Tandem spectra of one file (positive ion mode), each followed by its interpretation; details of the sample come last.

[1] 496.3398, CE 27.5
- Small (0-15%): 57.0707,71.0737,71.0863,98.9846 [H4O4P+],478.3291 [C24H49NO6P+ (H2O lost)]
- Large (15-100%): 60.0816 [C3H10N+],86.0970 [C5H12N+],104.1074 [C5H14NO+],125.0000 [C2H6O4P+],184.0733 [C5H15NO4P+],496.3395 [C24H51NO7P+ (precursor)]
Result: lysophosphatidylcholine; LPC 16:0; C24H50NO7P; [M+H]+.

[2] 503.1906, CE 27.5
- Small (0-15%): 69.0342,81.0705,85.0290 [C4H5O2+],91.0547,94.0417,105.0703 [C8H9+],109.0651 [C7H9O+],115.0542,119.0859,122.0363,133.0648 [C9H9O+],147.0806 [C10H11O+],159.0809 [C11H11O+],161.0599 [C10H9O2+],187.0748 [C12H11O2+],190.0778,191.0854 [C15H11+],199.0754 [C13H11O2+],202.0770,203.0846,219.0801 [C16H11O+],231.0802 [C17H11O+],247.0760 [C17H11O2+],248.0832,251.1064 [C17H15O2+],255.0638,259.0756 [C18H11O2+],263.1066 [C18H15O2+],277.0855 [C18H13O3+],279.1009 [C18H15O3+],291.1010 [C19H15O3+],292.1087,323.1272 [C20H19O4+]
- Large (15-100%): 137.0597 [C8H9O2+],175.0755 [C11H11O2+],311.1272 [C19H19O4+]
Result: [M+H-H2O]+ of Dehydrodiconiferyl alcohol 4-O-beta-D-glucopyranoside (C26H32O11); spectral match. COc1cc(C2Oc3c(OC)cc(C=CCO)cc3C2CO)ccc1OC1OC(CO)C(O)C(O)C1O A positional isomer or stereoisomer could give the same spectrum. Compound class: Phenylpropanoids and polyketides / 2-arylbenzofuran flavonoids.

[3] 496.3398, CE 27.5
- Small (0-15%): 60.0816 [C3H10N+],71.0738,98.9847,104.1074
- Large (15-100%): 86.0970 [C5H12N+],125.0000 [C2H6O4P+],184.0733 [C5H15NO4P+]
Result: Lipid: LPC 16:0 (C24H50NO7P, [M+H]+).

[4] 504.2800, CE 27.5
- Large (15-100%): 55.0186 [C3H3O+],55.0551 [C4H7+],61.0292 [C2H5O2+],67.0548 [C5H7+],69.0343 [C4H5O+],69.0705 [C5H9+],71.0496 [C4H7O+],79.0547 [C6H7+],81.0340 [C5H5O+],81.0706 [C6H9+],83.0859 [C6H11+],85.0290 [C4H5O2+],87.0081 [C3H3O3+],91.0546 [C7H7+],93.0705 [C7H9+],95.0494 [C6H7O+],95.0859 [C7H11+],97.0289 [C5H5O2+],99.0445 [C5H7O2+],105.0186 [C3H5O4+],105.0703 [C8H9+],107.0857 [C8H11+],109.0284 [C6H5O2+],109.1016 [C8H13+],119.0854 [C9H11+],121.1013 [C9H13+],123.1167 [C9H15+],127.0391 [C6H7O3+],133.1008 [C10H13+],135.1167 [C10H15+],137.0598 [C8H9O2+],145.0493 [C6H9O4+],147.1164 [C11H15+],203.1799 [C15H23+],221.1905 [C15H25O+],285.1003
Result: C24H42NO10+; most likely C24H38O10 as [M+NH4]+. No structure assigned.

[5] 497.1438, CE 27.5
- Small (0-15%): 67.0186 [C4H3O+],67.0549 [C5H7+],68.9978 [C3HO2+],79.0548 [C6H7+],81.0705 [C6H9+],91.0548 [C7H7+],93.0704 [C7H9+],103.0547 [C8H7+],105.0703 [C8H9+],107.0496,121.0652 [C8H9O+],131.0493 [C9H7O+],132.0567,133.0650 [C9H9O+],135.0439,147.0439 [C9H7O2+],149.0598 [C9H9O2+],177.0547 [C10H9O3+],180.0778,182.0945,187.0387 [C11H7O3+],192.0778 [C11H12O3+•],203.0339 [C11H7O4+],209.0809 [C11H13O4+],269.0448,287.0549 [C15H11O6+],313.0706 [C17H13O6+],343.0802 [C18H15O7+],497.1429 [C26H25O10+ (precursor)]
- Large (15-100%): 153.0182 [C7H5O4+],161.0597 [C10H9O2+],167.0705 [C9H11O3+],171.0288 [C7H7O5+],179.0339 [C9H7O4+],193.0860 [C11H13O3+],210.0885 [C11H14O4+•]
Result: The ion is C26H25O10+.

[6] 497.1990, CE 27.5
- Small (0-15%): 71.0133,71.0170,86.0968,231.1367,249.1467 [C13H22NaO3+],267.1441,277.1404,289.0525 [C9H14NaO9+],393.1874,411.1982 [C19H32NaO8+ (C3H2O3 lost)],435.1981,454.2115
- Large (15-100%): 453.2092 [C21H34NaO9+ (CO2 lost)],497.1991 [C22H34NaO11+ (precursor)]
Result: C22H34NaO11+; most likely C22H34O11 as [M+Na]+. No structure assigned.

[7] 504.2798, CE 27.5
- Small (0-15%): 55.0186 [C3H3O+],81.0342 [C5H5O+],83.0861 [C6H11+],85.0289 [C4H5O2+],96.0893,103.0544 [C8H7+],123.1168 [C9H15+],127.0392 [C6H7O3+],131.0488 [C9H7O+],145.1013 [C11H13+],149.1324 [C11H17+],159.1169 [C12H15+],161.1325 [C12H17+]
- Large (15-100%): 55.0550 [C4H7+],67.0549 [C5H7+],69.0342 [C4H5O+],69.0708 [C5H9+],79.0549 [C6H7+],81.0705 [C6H9+],91.0546 [C7H7+],93.0704 [C7H9+],95.0495 [C6H7O+],95.0860 [C7H11+],105.0703 [C8H9+],107.0858 [C8H11+],109.1016 [C8H13+],111.0808 [C7H11O+],119.0857 [C9H11+],121.1015 [C9H13+],133.1013 [C10H13+],135.1170 [C10H15+],147.1167 [C11H15+],153.0184 [C7H5O4+],171.0285 [C7H7O5+],203.1794 [C15H23+],257.0807 [C15H13O4+]
Result: C24H42NO10+; most likely C24H38O10 as [M+NH4]+. No structure assigned.

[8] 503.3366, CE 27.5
- Small (0-15%): 55.0187 [C3H3O+],57.0343 [C3H5O+],81.0342 [C5H5O+],83.0498 [C5H7O+],83.0861 [C6H11+],95.0131 [C5H3O2+],95.0497 [C6H7O+],97.0652 [C6H9O+],107.0495 [C7H7O+],117.0701 [C9H9+],121.1017 [C9H13+],131.0857 [C10H11+],135.1170 [C10H15+],145.1013 [C11H13+],147.1169 [C11H15+],149.0961 [C10H13O+],159.1170 [C12H15+],161.1327 [C12H17+],173.1175 [C9H17O3+],179.1435 [C12H19O+],257.1898 [C18H25O+]
- Large (15-100%): 55.0551 [C4H7+],67.0550 [C5H7+],69.0706 [C5H9+],79.0549 [C6H7+],81.0706 [C6H9+],91.0546 [C7H7+],93.0704 [C7H9+],95.0861 [C7H11+],105.0703 [C8H9+],107.0858 [C8H11+],109.1015 [C8H13+],119.0858 [C9H11+],133.1013 [C10H13+],275.2007 [C18H27O2+],503.3414 [C30H47O6+ (precursor)]
Result: The ion is C30H47O6+.

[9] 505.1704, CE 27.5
- Small (0-15%): 53.0395 [C4H5+],55.0186 [C3H3O+],57.0342 [C3H5O+],61.0291 [C2H5O2+],67.0549 [C5H7+],73.0291 [C3H5O2+],79.0549 [C6H7+],81.0705 [C6H9+],93.0704 [C7H9+],95.0861 [C7H11+],107.0495 [C7H7O+],119.0495 [C8H7O+],119.0858 [C9H11+],121.0651 [C8H9O+],137.0597 [C8H9O2+],145.0497 [C6H9O4+],151.0757 [C9H11O2+],225.0917 [C15H13O2+],231.0502 [C9H11O7+],242.0931,269.1184,299.1277 [C18H19O4+]
- Large (15-100%): 69.0342 [C4H5O+],81.0342 [C5H5O+],85.0290 [C4H5O2+],87.0083 [C3H3O3+],91.0547 [C7H7+],97.0290 [C5H5O2+],99.0446 [C5H7O2+],105.0186 [C3H5O4+],105.0704 [C8H9+],109.0287 [C6H5O2+],127.0391 [C6H7O3+],133.0650 [C9H9O+],159.0287 [C6H7O5+],257.1171 [C16H17O3+]
Result: C25H29O11+; most likely C25H28O11 as [M+H]+. No structure assigned.

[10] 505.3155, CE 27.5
- Small (0-15%): 143.0852 [C11H11+],173.1327 [C13H17+]
- Large (15-100%): 55.0551 [C4H7+],67.0550 [C5H7+],69.0343 [C4H5O+],69.0706 [C5H9+],79.0549 [C6H7+],81.0343 [C5H5O+],81.0705 [C6H9+],83.0861 [C6H11+],85.0290 [C4H5O2+],91.0547 [C7H7+],93.0704 [C7H9+],95.0497 [C6H7O+],95.0860 [C7H11+],97.0288 [C5H5O2+],105.0702 [C8H9+],107.0859 [C8H11+],109.1015 [C8H13+],119.0857 [C9H11+],121.1014 [C9H13+],123.1169 [C9H15+],131.0854 [C10H11+],133.1014 [C10H13+],135.1170 [C10H15+],145.1012 [C11H13+],147.1170 [C11H15+],149.1322 [C11H17+],157.1014 [C12H13+],159.1168 [C12H15+],161.1325 [C12H17+],163.1479 [C12H19+],383.2935 [C26H39O2+],401.3038,487.3047 [C29H43O6+ (H2O lost)],505.3153 [C29H45O7+ (precursor)]
Result: The ion is C29H45O7+.

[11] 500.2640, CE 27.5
- Small (0-15%): 67.0549 [C5H7+],79.0548 [C6H7+],81.0706 [C6H9+],93.0705 [C7H9+],95.0496 [C6H7O+],95.0861 [C7H11+],107.0858 [C8H11+],112.0395 [C5H6NO2+],114.0188 [C4H4NO3+],123.0807 [C8H11O+],129.0699 [C10H9+],131.0856 [C10H11+],133.1014 [C10H13+],140.0344 [C6H6NO3+],142.0776,143.0851 [C11H11+],147.0804 [C10H11O+],151.0751 [C9H11O2+],165.0912 [C10H13O2+],169.1013 [C13H13+],171.1171 [C13H15+],178.0498 [C9H8NO3+],197.1326 [C15H17+],214.0709 [C9H12NO5+],221.1543 [C14H21O2+],252.0867 [C12H14NO5+]
- Large (15-100%): 91.0548 [C7H7+],105.0703 [C8H9+],117.0702 [C9H9+],119.0858 [C9H11+],145.1012 [C11H13+],157.1009 [C12H13+],266.1023 [C13H16NO5+],292.1174 [C15H18NO5+],299.2004 [C20H27O2+],325.2159 [C22H29O2+]
Result: The ion is C28H38NO7+.

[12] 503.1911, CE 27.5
- Small (0-15%): 69.0343,69.9504,79.0549,81.0705,85.0293 [C4H5O2+],91.0547,94.0418,105.0702 [C8H9+],109.0650,115.0546,119.0860,122.0364,131.0488,133.0650 [C9H9O+],147.0805 [C10H11O+],159.0805 [C11H11O+],161.0599 [C10H9O2+],187.0752 [C12H11O2+],191.0856 [C15H11+],199.0757 [C13H11O2+],203.0853 [C16H11+],219.0805 [C16H11O+],231.0797 [C17H11O+],247.0759 [C17H11O2+],248.0820,251.1071 [C17H15O2+],255.0656,259.0760 [C18H11O2+],263.1062 [C18H15O2+],279.1017 [C18H15O3+],291.1022 [C19H15O3+],292.1090,323.1282 [C20H19O4+]
- Large (15-100%): 137.0597 [C8H9O2+],175.0753 [C11H11O2+],311.1277 [C19H19O4+]
Result: Neutral formula C26H32O11 ([M+H-H2O]+); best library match Dehydrodiconiferyl alcohol 4-O-beta-D-glucopyranoside, SMILES COc1cc(C2Oc3c(OC)cc(C=CCO)cc3C2CO)ccc1OC1OC(CO)C(O)C(O)C1O. No standard was run, so an isomer is possible. Class: Phenylpropanoids and polyketides > 2-arylbenzofuran flavonoids.

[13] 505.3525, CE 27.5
- Small (0-15%): 57.0344 [C3H5O+],69.0707 [C5H9+],83.0863 [C6H11+],117.0699 [C9H9+],129.0700 [C10H9+],131.0854 [C10H11+],135.1168 [C10H15+],145.1010 [C11H13+],149.1325 [C11H17+],157.1016 [C12H13+],159.1169 [C12H15+],171.1168 [C13H15+],175.1482 [C13H19+],231.2106 [C17H27+],487.3422 [C30H47O5+ (H2O lost)],505.3563 [C30H49O6+ (precursor)]
- Large (15-100%): 55.0551 [C4H7+],67.0550 [C5H7+],79.0549 [C6H7+],81.0706 [C6H9+],91.0547 [C7H7+],93.0704 [C7H9+],95.0860 [C7H11+],105.0704 [C8H9+],107.0860 [C8H11+],109.1015 [C8H13+],119.0857 [C9H11+],121.1014 [C9H13+],133.1013 [C10H13+],147.1169 [C11H15+],161.1327 [C12H17+],173.1175 [C9H17O3+],229.1433 [C12H21O4+],241.1950 [C18H25+],259.2056 [C18H27O+],333.2424 [C21H33O3+]
Result: The ion is C30H49O6+.

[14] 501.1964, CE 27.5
- Large (15-100%): 57.0343 [C3H5O+],67.0548 [C5H7+],71.0133 [C3H3O2+],73.0290 [C3H5O2+],79.0549 [C6H7+],81.0704 [C6H9+],83.0496 [C5H7O+],85.0290 [C4H5O2+],91.0547 [C7H7+],93.0704 [C7H9+],95.0496 [C6H7O+],97.0654 [C6H9O+],103.0394 [C4H7O3+],105.0703 [C8H9+],107.0858 [C8H11+],109.0649 [C7H9O+],119.0493 [C8H7O+],119.0856 [C9H11+],121.0649 [C8H9O+],125.0600 [C7H9O2+],131.0338 [C5H7O4+],137.0600 [C8H9O2+],145.1012 [C11H13+],147.1168 [C11H15+],159.1171 [C12H15+],163.1120 [C11H15O+],173.0962 [C12H13O+],187.1116 [C13H15O+],189.1271 [C13H17O+],191.1069 [C12H15O2+],205.1222 [C13H17O2+],207.1381 [C13H19O2+],215.1066 [C14H15O2+],233.1170 [C14H17O3+],251.1276 [C14H19O4+],501.1933 [C23H33O12+ (precursor)]
Result: The ion is C23H33O12+.

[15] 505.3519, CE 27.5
- Small (0-15%): 69.0707 [C5H9+],83.0497 [C5H7O+],85.1018 [C6H13+],97.1015 [C7H13+],107.0495 [C7H7O+],129.0699 [C10H9+],131.0857 [C10H11+],133.1012 [C10H13+],147.1168 [C11H15+],149.1326 [C11H17+],151.1119 [C10H15O+],173.1181 [C9H17O3+],175.1120 [C12H15O+]
- Large (15-100%): 55.0551 [C4H7+],57.0708 [C4H9+],67.0551 [C5H7+],71.0863 [C5H11+],79.0549 [C6H7+],81.0342 [C5H5O+],81.0706 [C6H9+],83.0862 [C6H11+],91.0548 [C7H7+],93.0704 [C7H9+],95.0498 [C6H7O+],95.0861 [C7H11+],99.0811 [C6H11O+],105.0704 [C8H9+],107.0860 [C8H11+],109.1015 [C8H13+],119.0858 [C9H11+],121.1014 [C9H13+],135.1167 [C10H15+],179.1431 [C12H19O+],193.1226 [C12H17O2+],277.2162 [C18H29O2+],505.3532 [C30H49O6+ (precursor)]
Result: The ion is C30H49O6+.

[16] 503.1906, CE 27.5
- Small (0-15%): 69.0343 [C4H5O+],81.0341,85.0290 [C4H5O2+],91.0546 [C7H7+],94.0417,97.0289 [C5H5O2+],103.0546,105.0705,115.0545 [C9H7+],122.0365,131.0491 [C9H7O+],133.0645,147.0801,161.0599 [C10H9O2+],163.0755 [C10H11O2+],187.0754 [C12H11O2+],191.0860 [C15H11+],199.0754 [C13H11O2+],202.0777,203.0855 [C16H11+],219.0802 [C16H11O+],220.0885,231.0804 [C17H11O+],248.0832,251.1065 [C17H15O2+],259.0752 [C18H11O2+],263.1069 [C18H15O2+],276.0775,277.0868,279.1012 [C18H15O3+],291.1014 [C19H15O3+],292.1080,311.1273 [C19H19O4+]
- Large (15-100%): 137.0597 [C8H9O2+],175.0754 [C11H11O2+],323.1276 [C20H19O4+]
Result: The ion is C26H31O10+. Class: 2-arylbenzofuran flavonoids.

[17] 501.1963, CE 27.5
- Large (15-100%): 57.0342 [C3H5O+],67.0548 [C5H7+],71.0134 [C3H3O2+],73.0291 [C3H5O2+],79.0550 [C6H7+],81.0706 [C6H9+],83.0497 [C5H7O+],85.0290 [C4H5O2+],91.0547 [C7H7+],93.0704 [C7H9+],95.0494 [C6H7O+],97.0652 [C6H9O+],105.0702 [C8H9+],107.0859 [C8H11+],109.0651 [C7H9O+],113.0235 [C5H5O3+],117.0701 [C9H9+],119.0860 [C9H11+],121.0645 [C8H9O+],125.0598 [C7H9O2+],131.0855 [C10H11+],137.0599 [C8H9O2+],143.0703 [C7H11O3+],145.1012 [C11H13+],147.1167 [C11H15+],159.1169 [C12H15+],163.1117 [C11H15O+],173.0962 [C12H13O+],187.1117 [C13H15O+],191.1068 [C12H15O2+],205.1223 [C13H17O2+],209.1174 [C12H17O3+],215.1068 [C14H15O2+],233.1171 [C14H17O3+],251.1272 [C14H19O4+],501.1936 [C23H33O12+ (precursor)]
Result: The ion is C23H33O12+.

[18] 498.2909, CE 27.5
- Small (0-15%): 55.0550 [C4H7+],57.0343 [C3H5O+],69.0343 [C4H5O+],69.0707 [C5H9+],71.0499 [C4H7O+],79.0548 [C6H7+],83.0861 [C6H11+],85.0290 [C4H5O2+],85.0655 [C5H9O+],95.0859 [C7H11+],97.0652 [C6H9O+],105.0703 [C8H9+],107.0857 [C8H11+],109.1015 [C8H13+],117.0702 [C9H9+],123.1169 [C9H15+],127.1120 [C8H15O+],131.0858 [C10H11+],133.1011 [C10H13+],179.1432 [C12H19O+],187.1330 [C10H19O3+],195.1384 [C12H19O2+],198.1131 [C10H16NO3+],251.1642 [C15H23O3+],301.1998,313.1194
- Large (15-100%): 67.0550 [C5H7+],81.0705 [C6H9+],91.0547 [C7H7+],93.0704 [C7H9+],149.1326 [C11H17+],159.1167 [C12H15+],177.1275 [C12H17O+],243.1591 [C13H23O4+],269.1746 [C15H25O4+],373.1395
Result: C22H44NO11+; most likely C22H40O11 as [M+NH4]+. No structure assigned.

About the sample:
Study organism: Sesbania cannabina
Instrument: Q Exactive
Project: Reference metabolome of Sesbania cannabina, several tissues, redundant spectra removed
